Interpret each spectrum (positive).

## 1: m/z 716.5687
W <5%	236.2387 272.2564 507.4967
M 5-20%	265.2723 282.2796 [C18H36NO+] 506.4930 [C33H64NO2+] 519.4958 520.5079 [C34H66NO2+] 536.5052 [C34H66NO3+] 537.5073 698.5551 [C40H76NO8+ (loss of H2O)]
S >20%	252.2693 [C17H34N+] 264.2686 [C18H34N+] 518.4933 [C34H64NO2+]
Result: Ion C40H78NO9+, likely [M+H]+ of C40H77NO9; structure open. Likely class: Sphingolipids. Retention time: 610 s.

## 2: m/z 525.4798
W <5%	143.0710 523.2928 525.4781 [precursor]
M 5-20%	145.0830 161.1075 [C10H13N2+] 508.4539
S >20%	144.0805 [C10H10N+] 522.6000 523.6005
Result: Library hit: N-Pentacosanoyltryptamine; C35H60N2O; [M+H]+; CCCCCCCCCCCCCCCCCCCCCCCCC(=O)NCCc1c[nH]c2ccccc12. Branching and double-bond position are not determined by this spectrum. Belongs to Organoheterocyclic compounds / Indoles and derivatives. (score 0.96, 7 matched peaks). Retention time: 685 s.

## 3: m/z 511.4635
W <5%	143.0730 161.1071 [C10H13N2+] 253.2640 255.2497 271.2733 299.3065 368.3875 [C24H50NO+] 494.4380 495.4398 511.4629 [precursor]
M 5-20%	145.0841 254.2473 282.2787
S >20%	144.0804 [C10H10N+]
Result: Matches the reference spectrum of tryptamine-C24:0. Formula C34H58N2O, ion [M+H]+, structure CCCCCCCCCCCCCCCCCCCCCCCC(=O)NCCc1c[nH]c2ccccc12. Branching and double-bond position are not determined by this spectrum. (Organoheterocyclic compounds > Indoles and derivatives). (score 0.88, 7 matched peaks). Retention time: 664 s.

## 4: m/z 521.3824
M 5-20%	95.0846 [C7H11+] 127.1104 155.1420 [C10H19O+] 271.1919 293.1720 [C15H26NaO4+] 299.2201 321.2042 [C17H30NaO4+] 327.2526 [C19H35O4+] 355.2827 412.3501 433.3270 [C25H46NaO4+ (loss of C4H8O2)] 434.3302
S >20%	411.3463 [C25H47O4+] 521.3813 [precursor]
Result: Ion C29H54NaO6+, likely [M+Na]+ of C29H54O6; structure open. Likely class: Glycerolipids. Retention time: 643 s.

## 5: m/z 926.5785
W <5%	131.0836 268.0557 304.0786 [C8H19NO9P+] 326.0602 493.3504 890.5590 926.5733
M 5-20%	188.0918 [C8H14NO4+] 220.0384 625.5081 842.5349 843.5358 [C45H80O12P+ (loss of C4H5NO)]
S >20%	623.5035 [C41H67O4+] 624.5079
Result: Composition C49H85NO13P+; not identified further. Likely class: Glycerophospholipids. Retention time: 618 s.

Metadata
Source given for the study: food metagenome
MS platform: maXis
Sample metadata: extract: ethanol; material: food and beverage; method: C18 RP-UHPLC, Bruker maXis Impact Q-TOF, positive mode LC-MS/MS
Title: Global Foodomics dataset 3500
